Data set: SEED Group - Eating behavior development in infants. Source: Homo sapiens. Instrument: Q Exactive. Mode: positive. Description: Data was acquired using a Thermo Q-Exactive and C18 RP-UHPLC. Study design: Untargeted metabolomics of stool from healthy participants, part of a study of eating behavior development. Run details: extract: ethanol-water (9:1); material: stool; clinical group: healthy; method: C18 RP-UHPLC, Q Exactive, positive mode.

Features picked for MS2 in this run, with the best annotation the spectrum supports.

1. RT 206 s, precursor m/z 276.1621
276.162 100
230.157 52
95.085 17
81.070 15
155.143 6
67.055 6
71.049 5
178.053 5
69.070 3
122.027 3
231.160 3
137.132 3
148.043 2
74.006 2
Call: Level 4: C13H25NO3S | [M+H]+.
Annotated peaks: m/z 67.055 C5H7+; m/z 69.070 C5H9+; m/z 71.049 C4H7O+; m/z 74.006 C2H4NS+; m/z 81.070 C6H9+ (loss of C7H17NO3S); m/z 95.085 C7H11+ (loss of C6H15NO3S); m/z 122.027 C3H8NO2S+ (loss of C10H18O); m/z 137.132 C10H17+ (loss of C3H9NO3S); m/z 148.043 C5H10NO2S+ (loss of C8H16O); m/z 155.143 C10H19O+ (loss of C3H7NO2S); m/z 178.053 C6H12NO3S+ (loss of C7H14); m/z 230.157 C12H24NOS+ (loss of CH2O2); m/z 276.162 C13H26NO3S+ precursor

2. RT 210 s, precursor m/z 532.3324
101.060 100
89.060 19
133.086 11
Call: Likely formula C23H46O12 ([M+NH4]+, ion C23H50NO12+).
Structure candidates for C23H46O12 [M+NH4]+, most likely first: 0.04 COC(=O)CCCOCCOCCOCCOCCOCCOCCOCCOCCOCCO (in silico); 0.04 CCOC(=O)CCOCCOCCOCCOCCOCCOCCOCCOCCOCCO; 0.03 OCCOCCOCCOCCOCCOCCOCCOCCOCCOCCOCC1CO1; 0.89 something else
Annotated peaks: m/z 89.060 C4H9O2+; m/z 101.060 C5H9O2+; m/z 133.086 C6H13O3+

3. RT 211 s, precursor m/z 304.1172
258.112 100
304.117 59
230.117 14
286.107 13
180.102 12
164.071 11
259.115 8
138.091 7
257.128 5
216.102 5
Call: Likely formula C16H17NO5 ([M+H]+, ion C16H18NO5+).
Annotated peaks: m/z 138.091 C8H12NO+ (loss of C8H6O4); m/z 164.071 C9H10NO2+ (loss of C7H8O3); m/z 180.102 C10H14NO2+ (loss of C6H4O3); m/z 216.102 C13H14NO2+ (loss of C3H4O3); m/z 230.117 C14H16NO2+ (loss of C2H2O3); m/z 258.112 C15H16NO3+ (loss of CH2O2); m/z 286.107 C16H16NO4+ (loss of H2O); m/z 304.117 C16H18NO5+ precursor

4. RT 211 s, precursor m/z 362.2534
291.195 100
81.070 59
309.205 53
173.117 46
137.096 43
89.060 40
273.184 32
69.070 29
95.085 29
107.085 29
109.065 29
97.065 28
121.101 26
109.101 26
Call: Ion formula C18H36NO6+; adduct and structure open.
Annotated peaks: m/z 69.070 C5H9+; m/z 81.070 C6H9+; m/z 89.060 C4H9O2+; m/z 95.085 C7H11+; m/z 97.065 C6H9O+; m/z 107.085 C8H11+; m/z 109.065 C7H9O+; m/z 109.101 C8H13+; m/z 137.096 C9H13O+; m/z 173.117 C9H17O3+ (loss of C9H19NO3); m/z 273.184 C18H25O2+ (loss of H11NO4); m/z 291.195 C18H27O3+ (loss of H9NO3); m/z 309.205 C18H29O4+ (loss of 2 H2O + NH3)

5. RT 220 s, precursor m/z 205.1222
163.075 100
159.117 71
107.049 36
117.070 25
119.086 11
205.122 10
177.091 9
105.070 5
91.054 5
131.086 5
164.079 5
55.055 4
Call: Best structure, with high confidence: 2-Hydroxyibuprofen, CC(C(=O)O)c1ccc(CC(C)(C)O)cc1 (C13H18O3, [M+H-H2O]+). Class: Phenylpropanoic acids.
Structure candidates for C13H18O3 [M+H-H2O]+, most likely first: 0.92 2-Hydroxyibuprofen, CC(C(=O)O)c1ccc(CC(C)(C)O)cc1; 0.03 1-Hydroxyibuprofen, CC(C(=O)O)c1ccc(C(O)C(C)C)cc1; 0.05 something else
Annotated peaks: m/z 55.055 C4H7+ (loss of C9H10O2); m/z 91.054 C7H7+ benzyl/tropylium; m/z 105.070 C8H9+ (loss of C5H8O2); m/z 107.049 C7H7O+ (loss of C6H10O); m/z 117.070 C9H9+ (loss of C4H8O2); m/z 119.086 C9H11+ (loss of C4H6O2); m/z 131.086 C10H11+ (loss of C3H6O2); m/z 159.117 C12H15+ (loss of CH2O2); m/z 163.075 C10H11O2+ (loss of C3H6); m/z 177.091 C11H13O2+ (loss of C2H4); m/z 205.122 C13H17O2+ precursor

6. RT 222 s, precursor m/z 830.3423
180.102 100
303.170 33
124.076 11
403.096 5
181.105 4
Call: Unassigned.

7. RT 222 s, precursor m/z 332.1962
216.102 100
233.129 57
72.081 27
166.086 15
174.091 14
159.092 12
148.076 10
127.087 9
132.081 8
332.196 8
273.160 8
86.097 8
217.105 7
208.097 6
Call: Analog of Val-trp (CC(C)C(N)C(=O)NC(Cc1c[nH]c2ccccc12)C(=O)O); mass difference +28.0313, +C2H4. (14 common, 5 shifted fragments) Likely C18H25N3O3, observed as [M+H]+. The formula is firmer than the structure.
Annotated peaks: m/z 72.081 C4H10N+; m/z 86.097 C5H12N+; m/z 127.087 C6H11N2O+; m/z 132.081 C9H10N+; m/z 159.092 C10H11N2+ (loss of C8H15NO3); m/z 174.091 C11H12NO+ (loss of C7H14N2O2); m/z 216.102 C13H14NO2+ (loss of C5H12N2O); m/z 233.129 C13H17N2O2+ (loss of C5H9NO); m/z 332.196 C18H26N3O3+ precursor

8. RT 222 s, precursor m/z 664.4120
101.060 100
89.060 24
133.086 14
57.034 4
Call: Likely formula C29H58O15 ([M+NH4]+, ion C29H62NO15+).
Structure candidates for C29H58O15 [M+NH4]+, most likely first: 0.43 CCOC(=O)CCOCCOCCOCCOCCOCCOCCOCCOCCOCCOCCOCCOCCO; 0.05 OCCOCCOCCOCCOCCOCCOCCOCCOCCOCCOCCOCCOCCOCC1CO1; 0.05 CC1(C)OCC(COCOCCOCCOCCOCCOCCOCCOCCOCCOCCOCCOCCO)O1; 0.47 something else
Annotated peaks: m/z 57.034 C3H5O+; m/z 89.060 C4H9O2+; m/z 101.060 C5H9O2+; m/z 133.086 C6H13O3+

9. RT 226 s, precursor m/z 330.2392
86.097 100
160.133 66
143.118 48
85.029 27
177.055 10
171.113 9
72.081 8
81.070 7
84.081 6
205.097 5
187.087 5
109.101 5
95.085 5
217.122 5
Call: Likely formula C16H31N3O4 ([M+H]+, ion C16H32N3O4+).
Annotated peaks: m/z 72.081 C4H10N+; m/z 81.070 C6H9+; m/z 84.081 C5H10N+; m/z 85.029 C4H5O2+; m/z 86.097 C5H12N+; m/z 95.085 C7H11+; m/z 109.101 C8H13+; m/z 143.118 C7H15N2O+ (loss of C9H17NO3); m/z 160.133 C8H18NO2+ (loss of C8H14N2O2); m/z 171.113 C8H15N2O2+ (loss of C8H17NO2); m/z 177.055 C10H9O3+ (loss of C6H23N3O)

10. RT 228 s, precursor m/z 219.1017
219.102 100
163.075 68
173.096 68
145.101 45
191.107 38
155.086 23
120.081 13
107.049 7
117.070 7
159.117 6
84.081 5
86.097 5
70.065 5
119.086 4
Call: The ion is best explained as C13H15O3+.
Annotated peaks: m/z 107.049 C7H7O+ (loss of C6H8O2); m/z 117.070 C9H9+ (loss of C4H6O3); m/z 119.086 C9H11+ (loss of C4H4O3); m/z 145.101 C11H13+ (loss of C2H2O3); m/z 155.086 C12H11+ (loss of CH2O2 + H2O); m/z 163.075 C10H11O2+ (loss of C3H4O); m/z 173.096 C12H13O+ (loss of CH2O2); m/z 191.107 C12H15O2+ (loss of CO); m/z 219.102 C13H15O3+ precursor

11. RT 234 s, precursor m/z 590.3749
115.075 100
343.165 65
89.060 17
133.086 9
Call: Likely formula C26H52O13 ([M+NH4]+, ion C26H56NO13+).
Structure candidates for C26H52O13 [M+NH4]+, most likely first: 0.34 CCCC(=O)OCCOCCOCCOCCOCCOCCOCCOCCOCCOCCOCCO; 0.09 C=COCCOCCOCCOCCOCCOCCOCCOCCOCCOCCOCCOCCO; 0.04 CC(C)C(=O)OCCOCCOCCOCCOCCOCCOCCOCCOCCOCCOCCO (in silico); 0.53 something else
Annotated peaks: m/z 89.060 C4H9O2+; m/z 115.075 C6H11O2+; m/z 133.086 C6H13O3+

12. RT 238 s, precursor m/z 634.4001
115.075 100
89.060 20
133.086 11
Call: Likely formula C28H56O14 ([M+NH4]+, ion C28H60NO14+).
Structure candidates for C28H56O14 [M+NH4]+, most likely first: 0.28 CCCC(=O)OCCOCCOCCOCCOCCOCCOCCOCCOCCOCCOCCOCCO; 0.04 O=C(O)CCCCCOCCOCCOCCOCCOCCOCCOCCOCCOCCOCCOCCO (in silico); 0.68 something else
Annotated peaks: m/z 89.060 C4H9O2+; m/z 115.075 C6H11O2+; m/z 133.086 C6H13O3+

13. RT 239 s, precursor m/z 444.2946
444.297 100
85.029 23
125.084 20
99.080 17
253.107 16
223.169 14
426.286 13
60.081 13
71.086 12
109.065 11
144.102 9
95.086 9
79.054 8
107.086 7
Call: Likely formula C23H41NO7 ([M+H]+, ion C23H42NO7+). Class: Fatty Acyls.
Annotated peaks: m/z 60.081 C3H10N+; m/z 71.086 C5H11+; m/z 79.054 C6H7+; m/z 85.029 C4H5O2+; m/z 95.086 C7H11+; m/z 99.080 C6H11O+; m/z 107.086 C8H11+; m/z 109.065 C7H9O+; m/z 144.102 C7H14NO2+; m/z 223.169 C14H23O2+; m/z 426.286 C23H40NO6+ (loss of H2O); m/z 444.297 C23H42NO7+ precursor

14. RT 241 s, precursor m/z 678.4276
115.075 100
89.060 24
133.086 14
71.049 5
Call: Likely formula C30H60O15 ([M+NH4]+, ion C30H64NO15+).
Structure candidates for C30H60O15 [M+NH4]+, most likely first: 0.14 CCCC(=O)OCCOCCOCCOCCOCCOCCOCCOCCOCCOCCOCCOCCOCCO (in silico); 0.11 C=COCCOCCOCCOCCOCCOCCOCCOCCOCCOCCOCCOCCOCCOCCO; 0.04 CC(C)C(=O)OCCOCCOCCOCCOCCOCCOCCOCCOCCOCCOCCOCCOCCO (in silico); 0.71 something else
Annotated peaks: m/z 71.049 C4H7O+; m/z 89.060 C4H9O2+; m/z 115.075 C6H11O2+; m/z 133.086 C6H13O3+

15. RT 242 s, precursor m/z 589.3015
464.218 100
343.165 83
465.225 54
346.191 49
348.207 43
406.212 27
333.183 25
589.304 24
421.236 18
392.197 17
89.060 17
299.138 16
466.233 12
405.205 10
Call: Likely formula C33H40N4O6 ([M+H]+, ion C33H41N4O6+). Class: Tetrapyrroles and derivatives.
Structure candidates for C33H40N4O6 [M+H]+, most likely first: 0.50 C=CC1=C(C)C(CC2=NC(=Cc3[nH]c(CC4NC(=O)C(C)=C4CC)c(C)c3CCC(=O)O)C(CCC(=O)O)=C2C)NC1=O; 0.50 something else
Annotated peaks: m/z 299.138 C17H19N2O3+; m/z 343.165 C19H23N2O4+; m/z 346.191 C22H24N3O+; m/z 348.207 C22H26N3O+; m/z 392.197 C23H26N3O3+ (loss of C10H15NO3); m/z 406.212 C24H28N3O3+ (loss of C9H13NO3); m/z 464.218 C26H30N3O5+ (loss of C7H11NO); m/z 465.225 C28H33O6+ (loss of C5H8N4); m/z 466.233 C26H32N3O5+ (loss of C7H9NO); m/z 589.304 C33H41N4O6+ precursor

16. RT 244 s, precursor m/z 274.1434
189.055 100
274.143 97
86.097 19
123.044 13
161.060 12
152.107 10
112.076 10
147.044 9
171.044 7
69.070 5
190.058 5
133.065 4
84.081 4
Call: Ion formula C16H20NO3+; adduct and structure open.
Annotated peaks: m/z 69.070 C5H9+; m/z 84.081 C5H10N+ (loss of C11H10O3); m/z 86.097 C5H12N+ (loss of C11H8O3); m/z 112.076 C6H10NO+ (loss of C10H10O2); m/z 123.044 C7H7O2+ (loss of C9H13NO); m/z 133.065 C9H9O+ (loss of C7H11NO2); m/z 147.044 C9H7O2+ (loss of C7H13NO); m/z 152.107 C9H14NO+ (loss of C7H6O2); m/z 161.060 C10H9O2+ (loss of C6H11NO); m/z 171.044 C11H7O2+ (loss of C5H13NO); m/z 189.055 C11H9O3+ (loss of C5H11N); m/z 274.143 C16H20NO3+ precursor

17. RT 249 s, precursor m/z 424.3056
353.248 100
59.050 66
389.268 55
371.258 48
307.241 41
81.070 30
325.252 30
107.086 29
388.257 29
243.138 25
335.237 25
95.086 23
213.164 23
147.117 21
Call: Ion formula C24H42NO5+; adduct and structure open. Class: Steroids and steroid derivatives.
Annotated peaks: m/z 59.050 C3H7O+; m/z 81.070 C6H9+; m/z 95.086 C7H11+; m/z 107.086 C8H11+; m/z 147.117 C11H15+; m/z 213.164 C16H21+; m/z 307.241 C23H31+ (loss of CH11NO5); m/z 325.252 C23H33O+ (loss of CH9NO4); m/z 335.237 C24H31O+ (loss of H11NO4); m/z 353.248 C24H33O2+ (loss of H9NO3); m/z 371.258 C24H35O3+ (loss of 2 H2O + NH3); m/z 389.268 C24H37O4+ (loss of H2O + NH3)

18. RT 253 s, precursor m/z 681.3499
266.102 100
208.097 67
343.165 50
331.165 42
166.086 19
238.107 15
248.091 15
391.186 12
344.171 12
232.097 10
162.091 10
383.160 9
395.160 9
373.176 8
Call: No confident match or formula.

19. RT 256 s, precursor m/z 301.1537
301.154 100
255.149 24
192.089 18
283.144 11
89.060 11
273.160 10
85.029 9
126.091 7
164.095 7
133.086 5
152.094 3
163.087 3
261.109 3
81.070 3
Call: Ion formula C17H21N2O3+; adduct and structure open. May be an in-source fragment.
Annotated peaks: m/z 81.070 C6H9+; m/z 85.029 C4H5O2+; m/z 126.091 C7H12NO+ (loss of C10H9NO2); m/z 152.094 C8H12N2O+•; m/z 163.087 C9H11N2O+ (loss of C8H10O2); m/z 164.095 C9H12N2O+•; m/z 192.089 C10H12N2O2+•; m/z 255.149 C16H19N2O+ (loss of CH2O2); m/z 273.160 C16H21N2O2+ (loss of CO); m/z 283.144 C17H19N2O2+ (loss of H2O); m/z 301.154 C17H21N2O3+ precursor

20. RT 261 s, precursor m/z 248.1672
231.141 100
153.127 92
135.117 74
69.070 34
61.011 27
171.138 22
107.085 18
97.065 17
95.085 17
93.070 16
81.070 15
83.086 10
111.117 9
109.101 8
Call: Ion formula C12H26NO2S+; adduct and structure open.
Annotated peaks: m/z 61.011 C2H5S+ (loss of C10H21NO2); m/z 69.070 C5H9+ (loss of C7H17NO2S); m/z 81.070 C6H9+ (loss of C6H17NO2S); m/z 83.086 C6H11+ (loss of C6H15NO2S); m/z 93.070 C7H9+ (loss of C5H17NO2S); m/z 95.085 C7H11+ (loss of C5H15NO2S); m/z 97.065 C6H9O+ (loss of C6H17NOS); m/z 107.085 C8H11+ (loss of C4H15NO2S); m/z 109.101 C8H13+ (loss of C4H13NO2S); m/z 111.117 C8H15+ (loss of C4H11NO2S); m/z 135.117 C10H15+ (loss of C2H11NO2S); m/z 153.127 C10H17O+ (loss of C2H9NOS); m/z 171.138 C10H19O2+ (loss of C2H7NS); m/z 231.141 C12H23O2S+ (loss of NH3)

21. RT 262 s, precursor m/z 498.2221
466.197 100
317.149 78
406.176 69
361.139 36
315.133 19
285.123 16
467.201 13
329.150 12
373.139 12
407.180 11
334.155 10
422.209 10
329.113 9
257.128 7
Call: Likely formula C26H31N3O7 ([M+H]+, ion C26H32N3O7+).
Annotated peaks: m/z 257.128 C15H17N2O2+; m/z 285.123 C16H17N2O3+; m/z 315.133 C17H19N2O4+ (loss of C9H13NO3); m/z 317.149 C17H21N2O4+ (loss of C9H11NO3); m/z 329.113 C17H17N2O5+ (loss of C9H15NO2); m/z 329.150 C18H21N2O4+ (loss of C8H11NO3); m/z 334.155 C20H20N3O2+ (loss of C6H12O5); m/z 361.139 C18H21N2O6+ (loss of C8H11NO); m/z 373.139 C19H21N2O6+ (loss of C7H11NO); m/z 406.176 C23H24N3O4+ (loss of C3H8O3); m/z 466.197 C25H28N3O6+ (loss of CH4O)

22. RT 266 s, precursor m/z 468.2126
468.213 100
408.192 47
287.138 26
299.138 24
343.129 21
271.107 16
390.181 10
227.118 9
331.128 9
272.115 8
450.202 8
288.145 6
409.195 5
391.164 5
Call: Likely formula C25H29N3O6 ([M+H]+, ion C25H30N3O6+). Class: Tetrapyrroles and derivatives.
Structure candidates for C25H29N3O6 [M+H]+, most likely first: 0.10 CCC1=C(C)C(=Cc2[nH]c(C=C3NC(=O)C(C)=C3CCC(=O)O)c(CCC(=O)O)c2C)NC1=O (in silico); 0.03 CCC1=C(C)C(=O)NC1=Cc1[nH]c(C=C2NC(=O)C(C)=C2CCC(=O)O)c(CCC(=O)O)c1C (in silico); 0.87 something else
Annotated peaks: m/z 227.118 C14H15N2O+; m/z 271.107 C15H15N2O3+ (loss of C10H15NO3); m/z 272.115 C15H16N2O3+•; m/z 287.138 C16H19N2O3+ (loss of C9H11NO3); m/z 288.145 C13H22NO6+ (loss of C12H8N2); m/z 299.138 C17H19N2O3+ (loss of C8H11NO3); m/z 331.128 C17H19N2O5+ (loss of C8H11NO); m/z 343.129 C18H19N2O5+ (loss of C7H11NO); m/z 390.181 C23H24N3O3+ (loss of C2H6O3); m/z 391.164 C23H23N2O4+ (loss of C2H7NO2); m/z 408.192 C23H26N3O4+ (loss of C2H4O2); m/z 450.202 C25H28N3O5+ (loss of H2O); m/z 468.213 C25H30N3O6+ precursor

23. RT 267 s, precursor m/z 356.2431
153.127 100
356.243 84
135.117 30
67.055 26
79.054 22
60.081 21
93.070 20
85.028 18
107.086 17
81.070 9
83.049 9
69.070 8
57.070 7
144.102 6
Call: Likely formula C19H33NO5 ([M+H]+, ion C19H34NO5+).
Annotated peaks: m/z 57.070 C4H9+; m/z 60.081 C3H10N+; m/z 67.055 C5H7+; m/z 69.070 C5H9+; m/z 79.054 C6H7+; m/z 81.070 C6H9+; m/z 83.049 C5H7O+; m/z 85.028 C4H5O2+; m/z 93.070 C7H9+; m/z 107.086 C8H11+; m/z 135.117 C10H15+; m/z 144.102 C7H14NO2+; m/z 153.127 C10H17O+; m/z 356.243 C19H34NO5+ precursor

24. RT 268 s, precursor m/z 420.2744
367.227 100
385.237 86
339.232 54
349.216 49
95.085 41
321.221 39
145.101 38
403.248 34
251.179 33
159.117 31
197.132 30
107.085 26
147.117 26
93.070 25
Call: Ion formula C24H38NO5+; adduct and structure open. Class: Steroids and steroid derivatives.
Annotated peaks: m/z 93.070 C7H9+; m/z 95.085 C7H11+; m/z 107.085 C8H11+; m/z 145.101 C11H13+; m/z 147.117 C11H15+; m/z 159.117 C12H15+; m/z 197.132 C15H17+; m/z 321.221 C23H29O+ (loss of CH9NO4); m/z 339.232 C23H31O2+ (loss of CH7NO3); m/z 349.216 C24H29O2+ (loss of H9NO3); m/z 367.227 C24H31O3+ (loss of 2 H2O + NH3); m/z 385.237 C24H33O4+ (loss of H2O + NH3); m/z 403.248 C24H35O5+ (loss of NH3)

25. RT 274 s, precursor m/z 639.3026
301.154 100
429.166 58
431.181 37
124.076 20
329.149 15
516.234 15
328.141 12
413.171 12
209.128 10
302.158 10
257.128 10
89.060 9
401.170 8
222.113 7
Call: Unassigned.

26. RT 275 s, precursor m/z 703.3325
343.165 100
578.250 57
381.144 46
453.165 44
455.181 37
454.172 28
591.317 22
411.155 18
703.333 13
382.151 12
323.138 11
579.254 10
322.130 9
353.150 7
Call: No annotation.

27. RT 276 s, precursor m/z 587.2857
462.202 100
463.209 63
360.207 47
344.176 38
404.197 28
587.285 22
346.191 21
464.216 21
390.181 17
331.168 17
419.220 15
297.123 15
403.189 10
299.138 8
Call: Likely formula C33H38N4O6 ([M+H]+, ion C33H39N4O6+).
Structure candidates for C33H38N4O6 [M+H]+, most likely first: 0.12 C=CC1=C(C)C(=O)NC1=CC1=NC(=Cc2[nH]c(CC3NC(=O)C(CC)=C3C)c(C)c2CCC(=O)O)C(CCC(=O)O)=C1C (in silico); 0.88 something else
Annotated peaks: m/z 297.123 C17H17N2O3+; m/z 299.138 C17H19N2O3+; m/z 344.176 C22H22N3O+; m/z 346.191 C22H24N3O+; m/z 360.207 C23H26N3O+; m/z 390.181 C23H24N3O3+ (loss of C10H15NO3); m/z 404.197 C24H26N3O3+ (loss of C9H13NO3); m/z 419.220 C27H31O4+ (loss of C6H8N4O2); m/z 462.202 C26H28N3O5+ (loss of C7H11NO); m/z 463.209 C28H31O6+ (loss of C5H8N4); m/z 464.216 C26H30N3O5+ (loss of C7H9NO); m/z 587.285 C33H39N4O6+ precursor

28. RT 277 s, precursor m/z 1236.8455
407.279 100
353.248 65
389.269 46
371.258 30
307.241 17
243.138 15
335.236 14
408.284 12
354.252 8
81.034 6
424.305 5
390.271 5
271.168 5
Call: Unassigned.

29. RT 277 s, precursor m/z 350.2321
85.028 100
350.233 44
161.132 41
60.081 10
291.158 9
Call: Ion formula C20H32NO4+; adduct and structure open. Class: Fatty Acyls.
Annotated peaks: m/z 60.081 C3H10N+; m/z 85.028 C4H5O2+; m/z 161.132 C12H17+ (loss of C8H15NO4); m/z 291.158 C17H23O4+ (loss of C3H9N); m/z 350.233 C20H32NO4+ precursor

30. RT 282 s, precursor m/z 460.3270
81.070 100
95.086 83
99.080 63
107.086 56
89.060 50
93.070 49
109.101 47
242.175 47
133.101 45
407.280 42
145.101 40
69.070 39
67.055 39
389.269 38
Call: Ion formula C24H46NO7+; adduct and structure open.
Annotated peaks: m/z 67.055 C5H7+; m/z 69.070 C5H9+; m/z 81.070 C6H9+; m/z 93.070 C7H9+; m/z 95.086 C7H11+; m/z 99.080 C6H11O+; m/z 107.086 C8H11+; m/z 109.101 C8H13+; m/z 133.101 C10H13+; m/z 145.101 C11H13+; m/z 242.175 C13H24NO3+; m/z 389.269 C24H37O4+ (loss of H9NO3); m/z 407.280 C24H39O5+ (loss of 2 H2O + NH3)

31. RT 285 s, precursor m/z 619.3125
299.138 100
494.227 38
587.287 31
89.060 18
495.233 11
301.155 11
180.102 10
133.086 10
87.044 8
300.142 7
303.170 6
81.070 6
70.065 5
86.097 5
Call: Likely formula C34H42N4O7 ([M+H]+, ion C34H43N4O7+). Class: Tetrapyrroles and derivatives.
Structure candidates for C34H42N4O7 [M+H]+, most likely first: 0.40 CCC1=C(C)C(C=c2[nH]c(=Cc3[nH]c(C=C4NC(=O)C(C)C4C(C)OC)c(C)c3CCC(=O)O)c(CCC(=O)O)c2C)=NC1=O; 0.60 something else
Annotated peaks: m/z 70.065 C4H8N+; m/z 81.070 C6H9+; m/z 86.097 C5H12N+; m/z 87.044 C4H7O2+; m/z 180.102 C10H14NO2+; m/z 299.138 C17H19N2O3+; m/z 301.155 C17H21N2O3+; m/z 303.170 C17H23N2O3+; m/z 494.227 C27H32N3O6+ (loss of C7H11NO); m/z 587.287 C33H39N4O6+ (loss of CH4O)

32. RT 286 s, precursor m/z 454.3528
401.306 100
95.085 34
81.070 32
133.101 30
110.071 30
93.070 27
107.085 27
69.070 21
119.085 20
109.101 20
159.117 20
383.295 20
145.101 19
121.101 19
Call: Likely formula C26H44O5 ([M+NH4]+, ion C26H48NO5+). Class: Steroids and steroid derivatives.
Annotated peaks: m/z 69.070 C5H9+; m/z 81.070 C6H9+; m/z 93.070 C7H9+; m/z 95.085 C7H11+; m/z 107.085 C8H11+; m/z 109.101 C8H13+; m/z 119.085 C9H11+; m/z 133.101 C10H13+; m/z 145.101 C11H13+; m/z 159.117 C12H15+; m/z 383.295 C26H39O2+ (loss of H9NO3); m/z 401.306 C26H41O3+ (loss of 2 H2O + NH3)

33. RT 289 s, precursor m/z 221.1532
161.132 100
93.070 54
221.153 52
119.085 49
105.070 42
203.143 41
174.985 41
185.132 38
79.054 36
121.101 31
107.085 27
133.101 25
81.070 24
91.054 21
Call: Ion formula C14H21O2+; adduct and structure open.
Annotated peaks: m/z 79.054 C6H7+ (loss of C8H14O2); m/z 81.070 C6H9+ (loss of C8H12O2); m/z 91.054 C7H7+ (loss of C7H14O2); m/z 93.070 C7H9+ (loss of C7H12O2); m/z 105.070 C8H9+ (loss of C6H12O2); m/z 107.085 C8H11+ (loss of C6H10O2); m/z 119.085 C9H11+ (loss of C5H10O2); m/z 133.101 C10H13+ (loss of C4H8O2); m/z 161.132 C12H17+ (loss of C2H4O2); m/z 185.132 C14H17+ (loss of 2 H2O); m/z 203.143 C14H19O+ (loss of H2O); m/z 221.153 C14H21O2+ precursor
